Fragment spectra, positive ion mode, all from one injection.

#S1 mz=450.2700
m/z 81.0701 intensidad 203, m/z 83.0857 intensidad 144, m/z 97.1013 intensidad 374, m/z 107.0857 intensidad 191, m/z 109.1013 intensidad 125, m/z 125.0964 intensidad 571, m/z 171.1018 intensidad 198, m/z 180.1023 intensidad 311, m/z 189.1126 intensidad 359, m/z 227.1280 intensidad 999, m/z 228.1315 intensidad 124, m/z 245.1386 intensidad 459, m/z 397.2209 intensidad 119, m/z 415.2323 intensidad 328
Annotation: The ion is C21H40NO9+. Likely class: Glycerolipids. RT = 245 s.
Assigned peaks: 81.0701 C6H9+; 83.0857 C6H11+; 97.1013 C7H13+; 107.0857 C8H11+; 109.1013 C8H13+; 125.0964 C8H13O+; 171.1018 C9H15O3+; 180.1023 C10H14NO2+; 189.1126 C9H17O4+; 227.1280 C12H19O4+; 245.1386 C12H21O5+; 415.2323 C21H35O8+ (H2O + NH3 lost)

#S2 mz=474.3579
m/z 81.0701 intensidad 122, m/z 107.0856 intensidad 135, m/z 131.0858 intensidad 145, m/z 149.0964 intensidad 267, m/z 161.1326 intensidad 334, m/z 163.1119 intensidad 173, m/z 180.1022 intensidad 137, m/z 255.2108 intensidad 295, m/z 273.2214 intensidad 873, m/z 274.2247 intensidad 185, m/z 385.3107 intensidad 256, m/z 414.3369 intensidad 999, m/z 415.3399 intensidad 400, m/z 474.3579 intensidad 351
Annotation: The ion is C29H48NO4+. Likely class: Steroids and steroid derivatives. RT = 245 s.
Assigned peaks: 81.0701 C6H9+; 107.0856 C8H11+; 131.0858 C10H11+; 149.0964 C10H13O+; 161.1326 C12H17+; 163.1119 C11H15O+; 180.1022 C10H14NO2+; 255.2108 C19H27+; 273.2214 C19H29O+; 385.3107 C26H41O2+ (C3H7NO2 lost); 414.3369 C27H44NO2+ (C2H4O2 lost); 474.3579 C29H48NO4+ precursor

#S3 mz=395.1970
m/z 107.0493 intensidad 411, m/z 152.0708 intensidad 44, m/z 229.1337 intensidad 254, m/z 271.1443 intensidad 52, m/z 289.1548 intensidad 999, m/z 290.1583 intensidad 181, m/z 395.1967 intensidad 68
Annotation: Ion C23H27N2O4+, likely [M+H]+ of C23H26N2O4; structure open. RT = 245 s.
Assigned peaks: 107.0493 C7H7O+; 152.0708 C8H10NO2+; 229.1337 C14H17N2O+; 271.1443 C16H19N2O2+; 289.1548 C16H21N2O3+; 395.1967 C23H27N2O4+ precursor

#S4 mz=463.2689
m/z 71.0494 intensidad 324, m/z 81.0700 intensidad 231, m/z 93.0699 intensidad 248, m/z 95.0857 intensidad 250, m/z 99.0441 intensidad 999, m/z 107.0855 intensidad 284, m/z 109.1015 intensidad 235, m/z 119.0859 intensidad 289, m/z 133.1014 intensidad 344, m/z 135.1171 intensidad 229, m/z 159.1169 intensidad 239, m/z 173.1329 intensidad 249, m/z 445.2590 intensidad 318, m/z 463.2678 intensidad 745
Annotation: The ion is C26H39O7+. RT = 249 s.
Assigned peaks: 71.0494 C4H7O+; 81.0700 C6H9+; 93.0699 C7H9+; 95.0857 C7H11+; 99.0441 C5H7O2+; 107.0855 C8H11+; 109.1015 C8H13+; 119.0859 C9H11+; 133.1014 C10H13+; 135.1171 C10H15+; 159.1169 C12H15+; 173.1329 C13H17+; 445.2590 C26H37O6+ (H2O lost); 463.2678 C26H39O7+ precursor

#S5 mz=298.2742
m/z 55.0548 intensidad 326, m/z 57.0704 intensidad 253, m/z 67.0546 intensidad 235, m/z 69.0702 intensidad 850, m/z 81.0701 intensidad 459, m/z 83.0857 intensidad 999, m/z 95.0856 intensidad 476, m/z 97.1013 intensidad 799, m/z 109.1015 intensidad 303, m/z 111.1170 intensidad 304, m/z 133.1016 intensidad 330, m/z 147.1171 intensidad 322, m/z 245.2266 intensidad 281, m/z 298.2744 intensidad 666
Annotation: The ion is C18H36NO2+. RT = 250 s.
Assigned peaks: 55.0548 C4H7+; 57.0704 C4H9+; 67.0546 C5H7+; 69.0702 C5H9+; 81.0701 C6H9+; 83.0857 C6H11+; 95.0856 C7H11+; 97.1013 C7H13+; 109.1015 C8H13+; 111.1170 C8H15+; 133.1016 C10H13+; 147.1171 C11H15+; 245.2266 C18H29+ (2 H2O + NH3 lost); 298.2744 C18H36NO2+ precursor

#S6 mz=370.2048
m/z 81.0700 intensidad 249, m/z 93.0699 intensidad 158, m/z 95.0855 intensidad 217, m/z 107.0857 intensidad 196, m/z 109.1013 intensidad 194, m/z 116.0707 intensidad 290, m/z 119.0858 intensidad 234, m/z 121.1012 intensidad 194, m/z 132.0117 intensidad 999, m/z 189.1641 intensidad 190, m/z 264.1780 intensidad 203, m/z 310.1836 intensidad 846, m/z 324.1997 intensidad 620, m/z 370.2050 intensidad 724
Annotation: Ion C19H32NO4S+, likely [M+H]+ of C19H31NO4S; structure open. RT = 256 s.
Assigned peaks: 81.0700 C6H9+; 93.0699 C7H9+; 95.0855 C7H11+; 107.0857 C8H11+; 109.1013 C8H13+; 116.0707 C5H10NO2+; 119.0858 C9H11+; 121.1012 C9H13+; 132.0117 C4H6NO2S+; 189.1641 C14H21+; 264.1780 C16H26NS+; 310.1836 C17H28NO2S+ (C2H4O2 lost); 324.1997 C18H30NO2S+ (CH2O2 lost); 370.2050 C19H32NO4S+ precursor

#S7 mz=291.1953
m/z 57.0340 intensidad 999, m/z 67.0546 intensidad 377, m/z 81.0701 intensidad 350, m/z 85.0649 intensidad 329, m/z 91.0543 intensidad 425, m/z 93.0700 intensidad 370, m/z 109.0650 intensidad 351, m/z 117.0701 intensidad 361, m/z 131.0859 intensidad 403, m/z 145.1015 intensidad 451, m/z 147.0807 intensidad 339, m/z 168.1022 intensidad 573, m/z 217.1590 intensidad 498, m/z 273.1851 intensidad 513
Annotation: The ion is C18H27O3+. RT = 258 s.
Assigned peaks: 57.0340 C3H5O+; 67.0546 C5H7+; 81.0701 C6H9+; 85.0649 C5H9O+; 91.0543 C7H7+; 93.0700 C7H9+; 109.0650 C7H9O+; 117.0701 C9H9+; 131.0859 C10H11+; 145.1015 C11H13+; 147.0807 C10H11O+; 217.1590 C15H21O+ (C3H6O2 lost); 273.1851 C18H25O2+ (H2O lost)

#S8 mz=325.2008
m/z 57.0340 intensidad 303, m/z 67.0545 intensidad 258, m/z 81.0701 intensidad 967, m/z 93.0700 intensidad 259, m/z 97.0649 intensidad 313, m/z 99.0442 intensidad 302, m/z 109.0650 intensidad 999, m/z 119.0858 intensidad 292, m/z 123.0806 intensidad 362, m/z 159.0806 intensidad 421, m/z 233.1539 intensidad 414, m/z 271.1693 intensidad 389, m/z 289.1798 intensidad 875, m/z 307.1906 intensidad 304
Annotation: The ion is C18H29O5+. RT = 259 s.
Assigned peaks: 57.0340 C3H5O+; 67.0545 C5H7+; 81.0701 C6H9+; 93.0700 C7H9+; 97.0649 C6H9O+; 99.0442 C5H7O2+; 109.0650 C7H9O+; 119.0858 C9H11+; 123.0806 C8H11O+; 159.0806 C11H11O+; 233.1539 C15H21O2+ (C3H8O3 lost); 271.1693 C18H23O2+ (3 H2O lost); 289.1798 C18H25O3+ (2 H2O lost); 307.1906 C18H27O4+ (H2O lost)

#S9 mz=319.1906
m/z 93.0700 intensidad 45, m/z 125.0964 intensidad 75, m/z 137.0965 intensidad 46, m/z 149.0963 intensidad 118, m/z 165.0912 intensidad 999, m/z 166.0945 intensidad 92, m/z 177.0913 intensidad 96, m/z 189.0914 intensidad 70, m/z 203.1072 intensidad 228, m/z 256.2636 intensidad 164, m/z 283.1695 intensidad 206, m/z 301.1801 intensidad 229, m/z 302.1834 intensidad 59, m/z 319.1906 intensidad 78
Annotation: The ion is C19H27O4+. RT = 261 s.
Assigned peaks: 93.0700 C7H9+; 125.0964 C8H13O+; 137.0965 C9H13O+; 149.0963 C10H13O+; 165.0912 C10H13O2+; 177.0913 C11H13O2+; 189.0914 C12H13O2+; 203.1072 C13H15O2+; 283.1695 C19H23O2+ (2 H2O lost); 301.1801 C19H25O3+ (H2O lost); 319.1906 C19H27O4+ precursor

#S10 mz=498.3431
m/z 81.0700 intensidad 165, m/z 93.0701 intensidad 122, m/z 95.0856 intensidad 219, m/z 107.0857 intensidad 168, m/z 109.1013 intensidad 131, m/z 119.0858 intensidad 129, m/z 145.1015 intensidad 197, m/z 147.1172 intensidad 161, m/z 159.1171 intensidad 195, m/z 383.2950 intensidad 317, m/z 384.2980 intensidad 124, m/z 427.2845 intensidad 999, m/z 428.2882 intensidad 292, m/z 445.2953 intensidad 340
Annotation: Ion C27H48NO7+, likely [M+NH4]+ of C27H44O7; structure open. RT = 262 s.
Chance of each structure for C27H44O7 [M+NH4]+: CC(CCCC(C(=O)O)C(=O)O)C1CCC2C3C(O)CC4CC(O)CCC4(C)C3CC(O)C12C (in silico): 0.13; something else: 0.87
Assigned peaks: 81.0700 C6H9+; 93.0701 C7H9+; 95.0856 C7H11+; 107.0857 C8H11+; 109.1013 C8H13+; 119.0858 C9H11+; 145.1015 C11H13+; 147.1172 C11H15+; 159.1171 C12H15+; 383.2950 C26H39O2+; 427.2845 C27H39O4+ (H9NO3 lost); 445.2953 C27H41O5+ (2 H2O + NH3 lost)

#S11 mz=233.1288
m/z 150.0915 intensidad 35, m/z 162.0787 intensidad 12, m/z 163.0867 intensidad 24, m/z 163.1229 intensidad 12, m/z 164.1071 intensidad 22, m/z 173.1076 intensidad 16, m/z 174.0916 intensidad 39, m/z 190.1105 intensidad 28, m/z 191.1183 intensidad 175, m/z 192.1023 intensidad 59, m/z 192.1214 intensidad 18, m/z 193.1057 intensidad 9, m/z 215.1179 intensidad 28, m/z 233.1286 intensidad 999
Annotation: The ion is C13H17N2O2+. RT = 262 s.
Assigned peaks: 150.0915 C9H12NO+ (C4H5NO lost); 163.0867 C9H11N2O+ (C4H6O lost); 163.1229 C10H15N2+ (C3H2O2 lost); 164.1071 C10H14NO+ (C3H3NO lost); 173.1076 C11H13N2+ (C2H4O2 lost); 174.0916 C11H12NO+ (C2H5NO lost); 190.1105 C11H14N2O+•; 191.1183 C11H15N2O+ (C2H2O lost); 192.1023 C11H14NO2+ (C2H3N lost); 215.1179 C13H15N2O+ (H2O lost); 233.1286 C13H17N2O2+ precursor

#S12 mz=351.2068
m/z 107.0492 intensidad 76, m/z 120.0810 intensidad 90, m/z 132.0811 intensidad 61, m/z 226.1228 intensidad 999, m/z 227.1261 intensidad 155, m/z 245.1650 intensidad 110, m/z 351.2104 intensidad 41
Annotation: Ion C22H27N2O2+, likely [M+H]+ of C22H26N2O2; structure open. RT = 263 s.
Assigned peaks: 107.0492 C7H7O+; 120.0810 C8H10N+; 132.0811 C9H10N+; 226.1228 C15H16NO+; 245.1650 C15H21N2O+; 351.2104 C22H27N2O2+ precursor

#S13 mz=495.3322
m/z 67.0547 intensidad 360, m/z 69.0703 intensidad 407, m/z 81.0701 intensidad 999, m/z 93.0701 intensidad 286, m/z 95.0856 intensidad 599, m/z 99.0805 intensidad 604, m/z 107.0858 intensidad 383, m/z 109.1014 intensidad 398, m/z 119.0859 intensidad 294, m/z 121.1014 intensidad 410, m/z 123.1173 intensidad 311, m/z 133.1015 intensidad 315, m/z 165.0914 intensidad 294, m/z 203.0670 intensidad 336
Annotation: The ion is C28H47O7+. RT = 267 s.
Chance of each structure for C28H46O7 [M+H]+: Pladienolide A, CCC(O)C(C)C1OC1CC(C)C=CC=C(C)C1OC(=O)CC(O)CCC(C)(O)C(O)C=CC1C: 0.10; CCC(O)C(C)C1OC1CC(C)C=CC=CC1OC(=O)C(C)C(O)CCC(C)(O)C(O)C=CC1C: 0.07; CCC(O)C(C)C1OC1CC(C)(O)C=CC=C(C)C1OC(=O)CC(O)CCC(C)(O)CC=CC1C: 0.04; CCC(O)C(C)C1OC1CC(C)C=CC=C(C)C1OC(=O)CC(O)CCC(C)(O)CCC(=O)C1C: 0.03; something else: 0.76
Assigned peaks: 67.0547 C5H7+; 69.0703 C5H9+; 81.0701 C6H9+; 93.0701 C7H9+; 95.0856 C7H11+; 99.0805 C6H11O+; 107.0858 C8H11+; 109.1014 C8H13+; 119.0859 C9H11+; 121.1014 C9H13+; 123.1173 C9H15+; 133.1015 C10H13+; 165.0914 C10H13O2+

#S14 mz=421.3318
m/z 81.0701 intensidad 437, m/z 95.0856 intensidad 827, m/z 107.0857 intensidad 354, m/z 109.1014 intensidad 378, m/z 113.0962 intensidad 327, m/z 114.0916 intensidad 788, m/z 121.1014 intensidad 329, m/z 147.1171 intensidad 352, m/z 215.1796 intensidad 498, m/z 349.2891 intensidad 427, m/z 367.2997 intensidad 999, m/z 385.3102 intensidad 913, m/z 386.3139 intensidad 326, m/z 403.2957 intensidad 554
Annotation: The ion is C26H45O4+. RT = 270 s.
Assigned peaks: 81.0701 C6H9+; 95.0856 C7H11+; 107.0857 C8H11+; 109.1014 C8H13+; 113.0962 C7H13O+; 121.1014 C9H13+; 147.1171 C11H15+; 215.1796 C16H23+; 349.2891 C26H37+ (H8O4 lost); 367.2997 C26H39O+ (3 H2O lost); 385.3102 C26H41O2+ (2 H2O lost)

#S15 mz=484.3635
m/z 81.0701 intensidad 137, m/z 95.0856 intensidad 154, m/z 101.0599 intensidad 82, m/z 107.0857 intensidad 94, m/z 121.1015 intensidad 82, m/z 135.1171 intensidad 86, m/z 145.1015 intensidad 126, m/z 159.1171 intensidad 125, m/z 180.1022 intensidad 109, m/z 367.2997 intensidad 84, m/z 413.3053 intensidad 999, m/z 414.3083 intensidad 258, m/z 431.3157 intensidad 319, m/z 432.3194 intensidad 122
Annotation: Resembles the [M+NH4]+ spectrum of trihydroxycholestanoic acid (CC(CCCC(C)C1CCC2C3C(O)CC4CC(O)CCC4(C)C3CC(O)C12C)C(=O)O, m/z 468.3684); the precursor differs by +O. Likely C27H46O6, observed as [M+NH4]+. The link is tentative. RT = 271 s.
Assigned peaks: 81.0701 C6H9+; 95.0856 C7H11+; 107.0857 C8H11+; 121.1015 C9H13+; 135.1171 C10H15+; 145.1015 C11H13+; 159.1171 C12H15+; 413.3053 C27H41O3+ (H9NO3 lost); 431.3157 C27H43O4+ (2 H2O + NH3 lost)

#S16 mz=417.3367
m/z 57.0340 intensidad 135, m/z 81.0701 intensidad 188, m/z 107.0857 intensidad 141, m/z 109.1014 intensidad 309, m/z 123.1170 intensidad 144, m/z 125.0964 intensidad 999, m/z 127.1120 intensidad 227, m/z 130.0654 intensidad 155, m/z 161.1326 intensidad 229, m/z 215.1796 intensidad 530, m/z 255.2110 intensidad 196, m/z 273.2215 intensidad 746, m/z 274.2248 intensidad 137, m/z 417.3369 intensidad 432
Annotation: The ion is C27H45O3+. RT = 272 s.
Assigned peaks: 57.0340 C3H5O+; 81.0701 C6H9+; 107.0857 C8H11+; 109.1014 C8H13+; 123.1170 C9H15+; 125.0964 C8H13O+; 127.1120 C8H15O+; 161.1326 C12H17+; 215.1796 C16H23+; 255.2110 C19H27+; 273.2215 C19H29O+; 417.3369 C27H45O3+ precursor

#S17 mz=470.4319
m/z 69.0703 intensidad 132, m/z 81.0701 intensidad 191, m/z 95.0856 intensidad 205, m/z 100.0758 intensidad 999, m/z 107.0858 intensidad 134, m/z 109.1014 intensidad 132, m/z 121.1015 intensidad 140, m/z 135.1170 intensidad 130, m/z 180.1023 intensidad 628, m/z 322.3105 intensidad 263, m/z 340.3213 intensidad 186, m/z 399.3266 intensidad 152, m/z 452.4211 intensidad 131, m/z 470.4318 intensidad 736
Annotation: Ion C27H56N3O3+; neutral C27H55N3O3, RDBE 2; structure open. RT = 274 s.
Assigned peaks: 69.0703 C5H9+; 81.0701 C6H9+; 95.0856 C7H11+; 100.0758 C5H10NO+; 107.0858 C8H11+; 109.1014 C8H13+; 121.1015 C9H13+; 135.1170 C10H15+; 180.1023 C10H14NO2+; 322.3105 C21H40NO+; 340.3213 C21H42NO2+; 452.4211 C27H54N3O2+ (H2O lost); 470.4318 C27H56N3O3+ precursor

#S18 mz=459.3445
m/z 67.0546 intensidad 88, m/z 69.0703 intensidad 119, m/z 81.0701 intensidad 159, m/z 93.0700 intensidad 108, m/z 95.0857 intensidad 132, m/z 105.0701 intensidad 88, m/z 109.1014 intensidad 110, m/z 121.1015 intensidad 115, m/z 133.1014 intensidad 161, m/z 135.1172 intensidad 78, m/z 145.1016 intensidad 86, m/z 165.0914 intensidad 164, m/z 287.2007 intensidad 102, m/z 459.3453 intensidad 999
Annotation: Ion C27H48NaO4+, likely [M+Na]+ of C27H48O4; structure open. This ion alone may not settle the call. RT = 275 s.
Assigned peaks: 67.0546 C5H7+; 69.0703 C5H9+; 81.0701 C6H9+; 93.0700 C7H9+; 95.0857 C7H11+; 105.0701 C8H9+; 109.1014 C8H13+; 121.1015 C9H13+; 133.1014 C10H13+; 135.1172 C10H15+; 145.1016 C11H13+; 165.0914 C10H13O2+; 459.3453 C27H48NaO4+ precursor

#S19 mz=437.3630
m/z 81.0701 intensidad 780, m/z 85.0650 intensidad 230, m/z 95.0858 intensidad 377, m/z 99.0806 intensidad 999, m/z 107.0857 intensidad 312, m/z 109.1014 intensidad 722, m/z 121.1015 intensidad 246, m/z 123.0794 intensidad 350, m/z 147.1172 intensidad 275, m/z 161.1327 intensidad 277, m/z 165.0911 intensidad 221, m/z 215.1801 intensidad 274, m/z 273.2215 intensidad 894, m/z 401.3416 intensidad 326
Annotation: Ion C27H49O4+, likely [M+H]+ of C27H48O4; structure open. Likely class: Steroids and steroid derivatives. RT = 276 s.
Assigned peaks: 81.0701 C6H9+; 85.0650 C5H9O+; 95.0858 C7H11+; 99.0806 C6H11O+; 107.0857 C8H11+; 109.1014 C8H13+; 121.1015 C9H13+; 147.1172 C11H15+; 161.1327 C12H17+; 165.0911 C10H13O2+; 215.1801 C16H23+; 401.3416 C27H45O2+ (2 H2O lost)

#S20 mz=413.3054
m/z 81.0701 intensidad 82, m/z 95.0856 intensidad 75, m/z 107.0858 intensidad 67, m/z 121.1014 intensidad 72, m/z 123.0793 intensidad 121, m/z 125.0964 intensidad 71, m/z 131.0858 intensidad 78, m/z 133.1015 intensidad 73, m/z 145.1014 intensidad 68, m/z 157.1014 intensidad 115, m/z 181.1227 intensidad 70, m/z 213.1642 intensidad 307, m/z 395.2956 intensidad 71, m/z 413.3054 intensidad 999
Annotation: The ion is C27H41O3+. RT = 277 s.
Assigned peaks: 81.0701 C6H9+; 95.0856 C7H11+; 107.0858 C8H11+; 121.1014 C9H13+; 125.0964 C8H13O+; 131.0858 C10H11+; 133.1015 C10H13+; 145.1014 C11H13+; 157.1014 C12H13+; 181.1227 C11H17O2+; 213.1642 C16H21+; 395.2956 C27H39O2+ (H2O lost); 413.3054 C27H41O3+ precursor

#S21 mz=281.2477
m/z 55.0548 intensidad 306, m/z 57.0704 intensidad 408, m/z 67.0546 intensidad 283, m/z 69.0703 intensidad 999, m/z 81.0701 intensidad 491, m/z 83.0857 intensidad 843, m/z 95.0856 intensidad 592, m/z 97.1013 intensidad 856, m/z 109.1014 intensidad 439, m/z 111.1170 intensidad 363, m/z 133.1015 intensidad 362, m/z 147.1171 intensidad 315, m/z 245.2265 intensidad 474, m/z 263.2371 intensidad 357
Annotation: The ion is C18H33O2+. RT = 278 s.
Assigned peaks: 55.0548 C4H7+; 57.0704 C4H9+; 67.0546 C5H7+; 69.0703 C5H9+; 81.0701 C6H9+; 83.0857 C6H11+; 95.0856 C7H11+; 97.1013 C7H13+; 109.1014 C8H13+; 111.1170 C8H15+; 133.1015 C10H13+; 147.1171 C11H15+; 245.2265 C18H29+ (2 H2O lost); 263.2371 C18H31O+ (H2O lost)

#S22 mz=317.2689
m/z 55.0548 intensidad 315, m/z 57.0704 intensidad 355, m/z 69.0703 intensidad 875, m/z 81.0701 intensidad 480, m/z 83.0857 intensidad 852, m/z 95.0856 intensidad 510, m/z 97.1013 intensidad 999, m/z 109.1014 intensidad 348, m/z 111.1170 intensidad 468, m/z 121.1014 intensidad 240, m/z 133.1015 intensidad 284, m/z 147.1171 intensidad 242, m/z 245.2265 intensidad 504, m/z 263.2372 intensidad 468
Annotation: Ion C18H37O4+, likely [M+H]+ of C18H36O4; structure open. Likely class: Fatty Acyls. RT = 278 s.
Assigned peaks: 55.0548 C4H7+; 57.0704 C4H9+; 69.0703 C5H9+; 81.0701 C6H9+; 83.0857 C6H11+; 95.0856 C7H11+; 97.1013 C7H13+; 109.1014 C8H13+; 111.1170 C8H15+; 121.1014 C9H13+; 133.1015 C10H13+; 147.1171 C11H15+; 245.2265 C18H29+ (H8O4 lost); 263.2372 C18H31O+ (3 H2O lost)

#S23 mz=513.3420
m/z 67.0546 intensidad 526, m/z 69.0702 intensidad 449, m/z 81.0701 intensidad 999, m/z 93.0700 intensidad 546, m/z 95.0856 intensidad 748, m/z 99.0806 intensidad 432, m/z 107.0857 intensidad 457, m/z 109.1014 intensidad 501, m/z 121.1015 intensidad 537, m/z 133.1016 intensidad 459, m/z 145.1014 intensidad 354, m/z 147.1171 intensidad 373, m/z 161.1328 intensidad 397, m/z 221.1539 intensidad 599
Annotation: Formula C28H48O8 ([M+H]+), rings plus double bonds: 5. No structure assigned. RT = 279 s.
Assigned peaks: 67.0546 C5H7+; 69.0702 C5H9+; 81.0701 C6H9+; 93.0700 C7H9+; 95.0856 C7H11+; 99.0806 C6H11O+; 107.0857 C8H11+; 109.1014 C8H13+; 121.1015 C9H13+; 133.1016 C10H13+; 145.1014 C11H13+; 147.1171 C11H15+; 161.1328 C12H17+; 221.1539 C14H21O2+

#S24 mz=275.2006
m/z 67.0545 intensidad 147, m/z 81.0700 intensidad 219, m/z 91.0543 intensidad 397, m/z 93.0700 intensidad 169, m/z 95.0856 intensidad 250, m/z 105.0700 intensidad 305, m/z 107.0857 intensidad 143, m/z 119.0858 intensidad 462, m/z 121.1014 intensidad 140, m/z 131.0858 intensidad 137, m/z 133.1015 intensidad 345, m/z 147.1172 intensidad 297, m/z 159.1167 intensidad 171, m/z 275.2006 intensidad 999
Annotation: The ion is C18H27O2+. Likely class: Fatty Acyls. RT = 281 s.
Assigned peaks: 67.0545 C5H7+; 81.0700 C6H9+; 91.0543 C7H7+; 93.0700 C7H9+; 95.0856 C7H11+; 105.0700 C8H9+; 107.0857 C8H11+; 119.0858 C9H11+; 121.1014 C9H13+; 131.0858 C10H11+; 133.1015 C10H13+; 147.1172 C11H15+; 159.1167 C12H15+; 275.2006 C18H27O2+ precursor

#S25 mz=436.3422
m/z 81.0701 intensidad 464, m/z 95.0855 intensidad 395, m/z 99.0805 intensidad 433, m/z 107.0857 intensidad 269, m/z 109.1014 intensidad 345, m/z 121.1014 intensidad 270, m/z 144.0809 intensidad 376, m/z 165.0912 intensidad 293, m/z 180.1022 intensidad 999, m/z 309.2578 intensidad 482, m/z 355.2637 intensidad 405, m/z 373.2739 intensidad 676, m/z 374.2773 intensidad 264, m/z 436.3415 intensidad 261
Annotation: The ion is C26H46NO4+. RT = 281 s.
Assigned peaks: 81.0701 C6H9+; 95.0855 C7H11+; 99.0805 C6H11O+; 107.0857 C8H11+; 109.1014 C8H13+; 121.1014 C9H13+; 165.0912 C10H13O2+; 180.1022 C10H14NO2+; 309.2578 C23H33+; 355.2637 C24H35O2+ (C2H11NO2 lost); 373.2739 C24H37O3+ (C2H9NO lost); 436.3415 C26H46NO4+ precursor

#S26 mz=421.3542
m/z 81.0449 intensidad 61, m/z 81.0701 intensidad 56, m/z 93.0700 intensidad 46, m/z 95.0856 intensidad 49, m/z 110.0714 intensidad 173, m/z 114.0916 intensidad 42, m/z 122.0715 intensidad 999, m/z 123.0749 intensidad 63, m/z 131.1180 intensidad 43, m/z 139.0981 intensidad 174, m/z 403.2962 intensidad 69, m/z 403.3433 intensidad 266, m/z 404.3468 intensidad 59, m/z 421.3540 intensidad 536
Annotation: Ion formula probably C24H45N4O2+. RT = 283 s.
Assigned peaks: 81.0449 C4H5N2+; 81.0701 C6H9+; 93.0700 C7H9+; 95.0856 C7H11+; 110.0714 C5H8N3+; 114.0916 C6H12NO+; 122.0715 C6H8N3+; 131.1180 C6H15N2O+; 139.0981 C6H11N4+; 403.3433 C24H43N4O+ (H2O lost); 421.3540 C24H45N4O2+ precursor

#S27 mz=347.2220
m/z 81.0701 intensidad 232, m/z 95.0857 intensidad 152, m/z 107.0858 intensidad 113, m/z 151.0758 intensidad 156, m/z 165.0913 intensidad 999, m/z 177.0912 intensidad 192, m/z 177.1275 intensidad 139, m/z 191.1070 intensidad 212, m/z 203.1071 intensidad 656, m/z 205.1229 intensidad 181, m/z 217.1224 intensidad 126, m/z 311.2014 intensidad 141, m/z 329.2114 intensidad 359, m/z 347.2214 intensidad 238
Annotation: The ion is C21H31O4+. RT = 287 s.
Assigned peaks: 81.0701 C6H9+; 95.0857 C7H11+; 107.0858 C8H11+; 151.0758 C9H11O2+; 165.0913 C10H13O2+; 177.0912 C11H13O2+; 177.1275 C12H17O+; 191.1070 C12H15O2+; 203.1071 C13H15O2+; 205.1229 C13H17O2+; 217.1224 C14H17O2+; 311.2014 C21H27O2+ (2 H2O lost); 329.2114 C21H29O3+ (H2O lost); 347.2214 C21H31O4+ precursor

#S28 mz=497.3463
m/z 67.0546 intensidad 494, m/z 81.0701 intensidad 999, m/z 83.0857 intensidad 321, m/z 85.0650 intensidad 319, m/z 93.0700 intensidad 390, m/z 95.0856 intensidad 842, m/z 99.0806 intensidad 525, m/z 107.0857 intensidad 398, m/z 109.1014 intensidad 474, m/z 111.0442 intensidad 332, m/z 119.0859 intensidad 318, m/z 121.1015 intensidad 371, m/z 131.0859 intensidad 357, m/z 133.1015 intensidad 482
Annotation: Ion formula probably C28H49O7+. This ion alone may not settle the call. RT = 289 s.
Assigned peaks: 67.0546 C5H7+; 81.0701 C6H9+; 83.0857 C6H11+; 85.0650 C5H9O+; 93.0700 C7H9+; 95.0856 C7H11+; 99.0806 C6H11O+; 107.0857 C8H11+; 109.1014 C8H13+; 111.0442 C6H7O2+; 119.0859 C9H11+; 121.1015 C9H13+; 131.0859 C10H11+; 133.1015 C10H13+

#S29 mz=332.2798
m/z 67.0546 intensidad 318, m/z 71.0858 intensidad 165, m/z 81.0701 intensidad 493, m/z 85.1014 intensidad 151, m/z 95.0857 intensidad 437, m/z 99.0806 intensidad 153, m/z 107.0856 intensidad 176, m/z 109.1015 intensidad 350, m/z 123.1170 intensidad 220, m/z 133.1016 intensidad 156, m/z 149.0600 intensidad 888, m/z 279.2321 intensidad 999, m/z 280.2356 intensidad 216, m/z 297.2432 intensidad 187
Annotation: Ion C18H38NO4+, likely [M+NH4]+ of C18H34O4; structure open. RT = 289 s.
Assigned peaks: 67.0546 C5H7+; 71.0858 C5H11+; 81.0701 C6H9+; 85.1014 C6H13+; 95.0857 C7H11+; 99.0806 C6H11O+; 107.0856 C8H11+; 109.1015 C8H13+; 123.1170 C9H15+; 133.1016 C10H13+; 279.2321 C18H31O2+ (2 H2O + NH3 lost); 297.2432 C18H33O3+ (H2O + NH3 lost)

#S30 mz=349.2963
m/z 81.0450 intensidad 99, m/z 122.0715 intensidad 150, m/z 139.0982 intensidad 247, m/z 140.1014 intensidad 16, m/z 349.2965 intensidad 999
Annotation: Ion C20H37N4O+; neutral C20H36N4O, RDBE 5; structure open. RT = 293 s.
Assigned peaks: 81.0450 C4H5N2+; 122.0715 C6H8N3+; 139.0982 C6H11N4+; 349.2965 C20H37N4O+ precursor

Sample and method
Species: Homo sapiens
Acquired on: Q Exactive
Study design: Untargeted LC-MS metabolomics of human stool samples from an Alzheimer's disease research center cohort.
This injection: material: stool
Study: U19 Stanford ADRC Samples
Keywords: metabolomics, stool samples
Repository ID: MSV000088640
